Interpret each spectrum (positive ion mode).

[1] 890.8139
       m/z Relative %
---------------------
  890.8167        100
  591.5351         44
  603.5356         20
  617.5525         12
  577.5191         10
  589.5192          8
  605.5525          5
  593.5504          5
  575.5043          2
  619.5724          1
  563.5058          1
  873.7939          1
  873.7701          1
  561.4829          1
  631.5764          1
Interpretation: triacylglycerol; TG 53:2; C56H104O6; [M+NH4]+. Retention 10.8 min.
Peak assignments: 575.5043 = C37H67O4+ | 577.5191 = C37H69O4+ | 589.5192 = C38H69O4+ | 591.5351 = C38H71O4+ | 593.5504 = C38H73O4+ | 603.5356 = C39H71O4+ | 605.5525 = C39H73O4+ | 617.5525 = C40H73O4+ | 890.8167 = C56H108NO6+ (precursor)

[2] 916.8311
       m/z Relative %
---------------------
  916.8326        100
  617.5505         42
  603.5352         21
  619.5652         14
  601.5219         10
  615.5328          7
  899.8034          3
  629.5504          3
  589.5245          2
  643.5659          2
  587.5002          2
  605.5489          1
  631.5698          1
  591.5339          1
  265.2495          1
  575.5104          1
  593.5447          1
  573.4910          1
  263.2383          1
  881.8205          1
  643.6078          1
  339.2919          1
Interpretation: Level 3: TG 55:3 | C58H106O6 | [M+NH4]+. Only the total of carbons and double bonds is known. Retention 10.8 min.
Peak assignments: 589.5245 = C38H69O4+ | 601.5219 = C39H69O4+ | 603.5352 = C39H71O4+ | 615.5328 = C40H71O4+ | 617.5505 = C40H73O4+ | 619.5652 = C40H75O4+ | 629.5504 = C41H73O4+ | 899.8034 = C58H107O6+ loss of NH3 | 916.8326 = C58H110NO6+ (precursor)

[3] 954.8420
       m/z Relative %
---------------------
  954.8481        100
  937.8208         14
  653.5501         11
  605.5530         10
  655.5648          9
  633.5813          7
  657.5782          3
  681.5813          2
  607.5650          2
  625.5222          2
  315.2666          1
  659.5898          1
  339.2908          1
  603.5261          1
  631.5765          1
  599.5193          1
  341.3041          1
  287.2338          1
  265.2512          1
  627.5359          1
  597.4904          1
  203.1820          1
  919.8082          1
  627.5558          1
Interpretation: Lipid: TG 58:5 (C61H108O6, [M+NH4]+). Sum composition; the individual chains are not resolved. Retention 10.8 min.
Peak assignments: 339.2908 = C21H39O3+ | 341.3041 = C21H41O3+ | 597.4904 = C39H65O4+ | 605.5530 = C39H73O4+ | 607.5650 = C39H75O4+ | 625.5222 = C41H69O4+ | 627.5359 = C41H71O4+ | 627.5558 = C38H75O6+ | 633.5813 = C41H77O4+ | 653.5501 = C43H73O4+ | 655.5648 = C43H75O4+ | 681.5813 = C45H77O4+ | 919.8082 = C61H107O5+ loss of H2O + NH3 | 937.8208 = C61H109O6+ loss of NH3 | 954.8481 = C61H112NO6+ (precursor)

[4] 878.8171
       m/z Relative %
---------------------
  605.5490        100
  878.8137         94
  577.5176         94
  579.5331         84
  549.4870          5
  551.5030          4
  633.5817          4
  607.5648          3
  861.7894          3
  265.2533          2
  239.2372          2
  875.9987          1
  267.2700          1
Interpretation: triacylglycerol; TG 52:1; C55H104O6; [M+NH4]+. Only the total of carbons and double bonds is known. Retention 10.8 min.
Peak assignments: 549.4870 = C35H65O4+ | 577.5176 = C37H69O4+ | 579.5331 = C37H71O4+ | 605.5490 = C39H73O4+ | 878.8137 = C55H108NO6+ (precursor)

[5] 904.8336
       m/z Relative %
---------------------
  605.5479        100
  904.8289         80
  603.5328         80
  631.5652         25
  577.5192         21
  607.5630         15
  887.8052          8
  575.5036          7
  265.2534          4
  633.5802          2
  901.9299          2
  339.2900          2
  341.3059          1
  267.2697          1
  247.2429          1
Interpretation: Level 3: TG 54:2 | C57H106O6 | [M+NH4]+. Only the total of carbons and double bonds is known. Retention 10.8 min.
Peak assignments: 265.2534 = C18H33O+ | 575.5036 = C37H67O4+ | 577.5192 = C37H69O4+ | 603.5328 = C39H71O4+ | 631.5652 = C41H75O4+ | 887.8052 = C57H107O6+ loss of NH3 | 904.8289 = C57H110NO6+ (precursor)

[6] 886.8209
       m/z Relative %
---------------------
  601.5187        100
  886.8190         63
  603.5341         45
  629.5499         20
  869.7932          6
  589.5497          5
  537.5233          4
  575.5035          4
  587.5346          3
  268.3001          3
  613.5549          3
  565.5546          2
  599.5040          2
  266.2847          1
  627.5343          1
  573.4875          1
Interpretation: Likely formula C57H104O5 ([M+NH4]+, ion C57H108NO5+). Likely class: Glycerolipids. Estimated probability 0.96. Retention 10.9 min.
Peak assignments: 537.5233 = C35H69O3+ | 601.5187 = C39H69O4+ | 603.5341 = C39H71O4+ | 629.5499 = C41H73O4+ | 869.7932 = C57H105O5+ loss of NH3 | 886.8190 = C57H108NO5+ (precursor)

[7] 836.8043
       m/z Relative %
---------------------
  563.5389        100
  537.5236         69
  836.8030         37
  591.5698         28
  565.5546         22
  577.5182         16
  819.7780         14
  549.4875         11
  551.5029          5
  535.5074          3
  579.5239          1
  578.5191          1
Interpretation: Ion formula probably C53H106NO5+. Retention 10.9 min.
Peak assignments: 537.5236 = C35H69O3+ | 551.5029 = C35H67O4+ | 563.5389 = C37H71O3+ | 565.5546 = C37H73O3+ | 591.5698 = C39H75O3+ | 819.7780 = C53H103O5+ loss of NH3 | 836.8030 = C53H106NO5+ (precursor)

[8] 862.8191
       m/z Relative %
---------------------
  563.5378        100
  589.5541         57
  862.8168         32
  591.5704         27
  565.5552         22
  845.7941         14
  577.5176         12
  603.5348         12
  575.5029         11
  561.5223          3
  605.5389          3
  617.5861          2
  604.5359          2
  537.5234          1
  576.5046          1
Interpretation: Level 3: C55H104O5 | [M+NH4]+ | TG O-52:2 or isomer. Only the total of carbons and double bonds is known. Class: ether triacylglycerol. Retention 10.9 min.
Peak assignments: 561.5223 = C37H69O3+ | 563.5378 = C37H71O3+ | 565.5552 = C37H73O3+ | 577.5176 = C37H69O4+ | 589.5541 = C39H73O3+ | 845.7941 = C55H105O5+ loss of NH3 | 862.8168 = C55H108NO5+ (precursor)

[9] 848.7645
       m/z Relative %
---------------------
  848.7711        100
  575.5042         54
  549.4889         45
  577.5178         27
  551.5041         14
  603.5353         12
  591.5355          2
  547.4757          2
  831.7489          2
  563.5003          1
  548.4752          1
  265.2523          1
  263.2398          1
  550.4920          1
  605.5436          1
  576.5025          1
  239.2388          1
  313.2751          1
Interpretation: triacylglycerol; TG 50:2; C53H98O6; [M+NH4]+. Only the total of carbons and double bonds is known. Retention 10.9 min.
Peak assignments: 549.4889 = C35H65O4+ | 551.5041 = C35H67O4+ | 575.5042 = C37H67O4+ | 577.5178 = C37H69O4+ | 591.5355 = C38H71O4+ | 603.5353 = C39H71O4+ | 848.7711 = C53H102NO6+ (precursor)

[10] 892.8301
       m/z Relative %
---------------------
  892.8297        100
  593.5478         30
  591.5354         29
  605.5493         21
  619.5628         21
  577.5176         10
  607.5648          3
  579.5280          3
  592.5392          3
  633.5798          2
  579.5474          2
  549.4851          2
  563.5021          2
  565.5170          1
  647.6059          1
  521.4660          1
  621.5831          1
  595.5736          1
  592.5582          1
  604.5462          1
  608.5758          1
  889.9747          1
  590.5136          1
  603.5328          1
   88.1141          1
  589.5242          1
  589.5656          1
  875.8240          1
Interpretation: triacylglycerol; TG 53:1; C56H106O6; [M+NH4]+. Retention 11.0 min.
Peak assignments: 563.5021 = C36H67O4+ | 565.5170 = C36H69O4+ | 577.5176 = C37H69O4+ | 591.5354 = C38H71O4+ | 605.5493 = C39H73O4+ | 607.5648 = C39H75O4+ | 633.5798 = C41H77O4+ | 892.8297 = C56H110NO6+ (precursor)

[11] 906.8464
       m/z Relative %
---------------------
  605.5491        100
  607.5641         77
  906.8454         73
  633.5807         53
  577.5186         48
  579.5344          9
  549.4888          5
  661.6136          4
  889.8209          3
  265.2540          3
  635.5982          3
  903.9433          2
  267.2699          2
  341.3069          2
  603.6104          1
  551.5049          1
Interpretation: Level 3: TG 54:1 | C57H108O6 | [M+NH4]+. Retention 11.0 min.
Peak assignments: 549.4888 = C35H65O4+ | 577.5186 = C37H69O4+ | 579.5344 = C37H71O4+ | 605.5491 = C39H73O4+ | 607.5641 = C39H75O4+ | 633.5807 = C41H77O4+ | 906.8454 = C57H112NO6+ (precursor)

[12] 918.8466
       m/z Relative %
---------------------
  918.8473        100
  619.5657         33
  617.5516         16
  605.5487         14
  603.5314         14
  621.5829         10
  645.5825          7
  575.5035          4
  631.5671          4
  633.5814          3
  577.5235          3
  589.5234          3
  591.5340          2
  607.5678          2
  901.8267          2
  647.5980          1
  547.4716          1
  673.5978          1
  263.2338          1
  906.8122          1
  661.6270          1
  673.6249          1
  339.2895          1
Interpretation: Level 3: TG 55:2 | C58H108O6 | [M+NH4]+. Only the total of carbons and double bonds is known. Retention 11.0 min.
Peak assignments: 575.5035 = C37H67O4+ | 577.5235 = C37H69O4+ | 589.5234 = C38H69O4+ | 591.5340 = C38H71O4+ | 605.5487 = C39H73O4+ | 607.5678 = C39H75O4+ | 617.5516 = C40H73O4+ | 619.5657 = C40H75O4+ | 621.5829 = C40H77O4+ | 631.5671 = C41H75O4+ | 633.5814 = C41H77O4+ | 645.5825 = C42H77O4+ | 901.8267 = C58H109O6+ loss of NH3 | 918.8473 = C58H112NO6+ (precursor)

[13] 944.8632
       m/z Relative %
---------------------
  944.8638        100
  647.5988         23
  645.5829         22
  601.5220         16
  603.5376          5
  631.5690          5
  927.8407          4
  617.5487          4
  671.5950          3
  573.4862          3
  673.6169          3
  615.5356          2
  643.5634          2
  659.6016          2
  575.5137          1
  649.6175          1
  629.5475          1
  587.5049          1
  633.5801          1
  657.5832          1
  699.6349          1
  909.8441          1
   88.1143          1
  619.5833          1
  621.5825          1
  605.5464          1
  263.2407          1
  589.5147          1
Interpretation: Level 3: TG 57:3 | C60H110O6 | [M+NH4]+. Only the total of carbons and double bonds is known. Retention 11.0 min.
Peak assignments: 573.4862 = C37H65O4+ | 587.5049 = C38H67O4+ | 601.5220 = C39H69O4+ | 603.5376 = C39H71O4+ | 615.5356 = C40H71O4+ | 617.5487 = C40H73O4+ | 631.5690 = C41H75O4+ | 633.5801 = C41H77O4+ | 645.5829 = C42H77O4+ | 647.5988 = C42H79O4+ | 649.6175 = C42H81O4+ | 659.6016 = C43H79O4+ | 671.5950 = C44H79O4+ | 673.6169 = C44H81O4+ | 927.8407 = C60H111O6+ loss of NH3 | 944.8638 = C60H114NO6+ (precursor)

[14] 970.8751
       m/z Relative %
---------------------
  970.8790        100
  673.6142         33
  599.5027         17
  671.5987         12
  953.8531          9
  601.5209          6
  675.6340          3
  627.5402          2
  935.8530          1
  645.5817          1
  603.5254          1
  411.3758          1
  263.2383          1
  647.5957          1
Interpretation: Lipid: TG 59:4 (C62H112O6, [M+NH4]+). Sum composition; the individual chains are not resolved. Retention 11.0 min.
Peak assignments: 599.5027 = C39H67O4+ | 601.5209 = C39H69O4+ | 627.5402 = C41H71O4+ | 671.5987 = C44H79O4+ | 673.6142 = C44H81O4+ | 675.6340 = C44H83O4+ | 953.8531 = C62H113O6+ loss of NH3 | 970.8790 = C62H116NO6+ (precursor)

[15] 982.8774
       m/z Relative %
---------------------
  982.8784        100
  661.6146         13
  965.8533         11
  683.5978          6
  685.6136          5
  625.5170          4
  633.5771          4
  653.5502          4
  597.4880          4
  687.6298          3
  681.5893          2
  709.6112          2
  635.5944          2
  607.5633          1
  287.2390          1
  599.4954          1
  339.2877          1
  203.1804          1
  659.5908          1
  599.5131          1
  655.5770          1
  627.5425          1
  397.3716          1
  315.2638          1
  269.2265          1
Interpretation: Level 3: TG 60:5 | C63H112O6 | [M+NH4]+. Only the total of carbons and double bonds is known. Retention 11.0 min.
Peak assignments: 203.1804 = C15H23+ | 269.2265 = C20H29+ | 287.2390 = C20H31O+ | 597.4880 = C39H65O4+ | 625.5170 = C41H69O4+ | 653.5502 = C43H73O4+ | 661.6146 = C43H81O4+ | 683.5978 = C45H79O4+ | 685.6136 = C45H81O4+ | 687.6298 = C45H83O4+ | 709.6112 = C47H81O4+ | 965.8533 = C63H113O6+ loss of NH3 | 982.8784 = C63H116NO6+ (precursor)

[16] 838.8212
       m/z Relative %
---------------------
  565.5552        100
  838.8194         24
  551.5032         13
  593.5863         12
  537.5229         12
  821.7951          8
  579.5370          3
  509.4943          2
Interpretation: Ion formula probably C53H108NO5+. Retention 11.1 min.
Peak assignments: 537.5229 = C35H69O3+ | 565.5552 = C37H73O3+ | 593.5863 = C39H77O3+ | 821.7951 = C53H105O5+ loss of NH3 | 838.8194 = C53H108NO5+ (precursor)

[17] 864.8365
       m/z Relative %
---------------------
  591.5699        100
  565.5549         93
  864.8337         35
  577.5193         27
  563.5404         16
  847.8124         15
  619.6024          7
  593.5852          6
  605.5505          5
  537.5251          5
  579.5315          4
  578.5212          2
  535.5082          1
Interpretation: Ion formula probably C55H110NO5+. Retention 11.1 min.
Peak assignments: 537.5251 = C35H69O3+ | 563.5404 = C37H71O3+ | 565.5549 = C37H73O3+ | 591.5699 = C39H75O3+ | 593.5852 = C39H77O3+ | 619.6024 = C41H79O3+ | 847.8124 = C55H107O5+ loss of NH3 | 864.8337 = C55H110NO5+ (precursor)

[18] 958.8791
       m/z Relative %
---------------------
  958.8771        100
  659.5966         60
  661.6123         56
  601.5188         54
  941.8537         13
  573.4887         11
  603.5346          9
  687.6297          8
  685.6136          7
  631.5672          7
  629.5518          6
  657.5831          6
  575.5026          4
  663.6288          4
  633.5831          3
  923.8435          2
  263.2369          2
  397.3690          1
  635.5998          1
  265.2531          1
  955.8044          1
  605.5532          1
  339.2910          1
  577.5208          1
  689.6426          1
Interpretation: Lipid: TG 58:3 (C61H112O6, [M+NH4]+). Only the total of carbons and double bonds is known. Retention 11.1 min.
Peak assignments: 573.4887 = C37H65O4+ | 575.5026 = C37H67O4+ | 601.5188 = C39H69O4+ | 603.5346 = C39H71O4+ | 629.5518 = C41H73O4+ | 631.5672 = C41H75O4+ | 633.5831 = C41H77O4+ | 657.5831 = C43H77O4+ | 659.5966 = C43H79O4+ | 661.6123 = C43H81O4+ | 663.6288 = C43H83O4+ | 685.6136 = C45H81O4+ | 687.6297 = C45H83O4+ | 941.8537 = C61H113O6+ loss of NH3 | 958.8771 = C61H116NO6+ (precursor)

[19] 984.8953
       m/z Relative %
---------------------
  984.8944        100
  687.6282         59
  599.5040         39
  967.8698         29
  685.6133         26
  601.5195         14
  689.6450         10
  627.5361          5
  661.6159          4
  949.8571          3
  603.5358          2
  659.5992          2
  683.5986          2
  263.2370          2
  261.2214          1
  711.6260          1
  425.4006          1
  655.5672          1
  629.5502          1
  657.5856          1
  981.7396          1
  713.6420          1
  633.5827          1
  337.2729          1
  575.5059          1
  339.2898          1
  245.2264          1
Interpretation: triacylglycerol; TG 60:4; C63H114O6; [M+NH4]+. Retention 11.1 min.
Peak assignments: 599.5040 = C39H67O4+ | 601.5195 = C39H69O4+ | 627.5361 = C41H71O4+ | 661.6159 = C43H81O4+ | 685.6133 = C45H81O4+ | 687.6282 = C45H83O4+ | 689.6450 = C45H85O4+ | 949.8571 = C63H113O5+ loss of H2O + NH3 | 967.8698 = C63H115O6+ loss of NH3 | 984.8944 = C63H118NO6+ (precursor)

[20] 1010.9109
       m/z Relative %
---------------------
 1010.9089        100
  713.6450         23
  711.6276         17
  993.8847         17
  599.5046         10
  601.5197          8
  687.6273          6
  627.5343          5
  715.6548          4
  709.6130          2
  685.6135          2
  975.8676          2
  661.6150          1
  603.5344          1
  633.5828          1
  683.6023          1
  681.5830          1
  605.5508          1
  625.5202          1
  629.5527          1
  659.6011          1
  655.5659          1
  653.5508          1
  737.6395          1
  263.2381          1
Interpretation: triacylglycerol; TG 62:5; C65H116O6; [M+NH4]+. Retention 11.1 min.
Peak assignments: 599.5046 = C39H67O4+ | 601.5197 = C39H69O4+ | 603.5344 = C39H71O4+ | 605.5508 = C39H73O4+ | 625.5202 = C41H69O4+ | 627.5343 = C41H71O4+ | 629.5527 = C41H73O4+ | 633.5828 = C41H77O4+ | 661.6150 = C43H81O4+ | 681.5830 = C45H77O4+ | 683.6023 = C45H79O4+ | 685.6135 = C45H81O4+ | 687.6273 = C45H83O4+ | 709.6130 = C47H81O4+ | 711.6276 = C47H83O4+ | 713.6450 = C47H85O4+ | 993.8847 = C65H117O6+ loss of NH3 | 1010.9089 = C65H120NO6+ (precursor)

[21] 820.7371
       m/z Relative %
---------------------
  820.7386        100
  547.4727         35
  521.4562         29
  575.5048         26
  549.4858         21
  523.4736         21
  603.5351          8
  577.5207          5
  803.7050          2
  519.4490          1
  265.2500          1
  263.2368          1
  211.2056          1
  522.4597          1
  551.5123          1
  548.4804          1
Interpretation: triacylglycerol; TG 48:2; C51H94O6; [M+NH4]+. Retention 11.1 min.
Peak assignments: 521.4562 = C33H61O4+ | 523.4736 = C33H63O4+ | 547.4727 = C35H63O4+ | 549.4858 = C35H65O4+ | 575.5048 = C37H67O4+ | 577.5207 = C37H69O4+ | 603.5351 = C39H71O4+ | 820.7386 = C51H98NO6+ (precursor)

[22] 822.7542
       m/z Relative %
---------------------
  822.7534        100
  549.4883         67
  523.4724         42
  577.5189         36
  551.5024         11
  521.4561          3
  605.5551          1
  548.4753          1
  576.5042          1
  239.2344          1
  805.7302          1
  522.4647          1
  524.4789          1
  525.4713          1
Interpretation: Level 3: TG 48:1 | C51H96O6 | [M+NH4]+. Retention 11.1 min.
Peak assignments: 521.4561 = C33H61O4+ | 523.4724 = C33H63O4+ | 549.4883 = C35H65O4+ | 551.5024 = C35H67O4+ | 577.5189 = C37H69O4+ | 822.7534 = C51H100NO6+ (precursor)

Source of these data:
Source: Homo sapiens
This injection: material: white adipose tissue; method: positive ion mode; treatment: vehicle control (untreated)
Dataset: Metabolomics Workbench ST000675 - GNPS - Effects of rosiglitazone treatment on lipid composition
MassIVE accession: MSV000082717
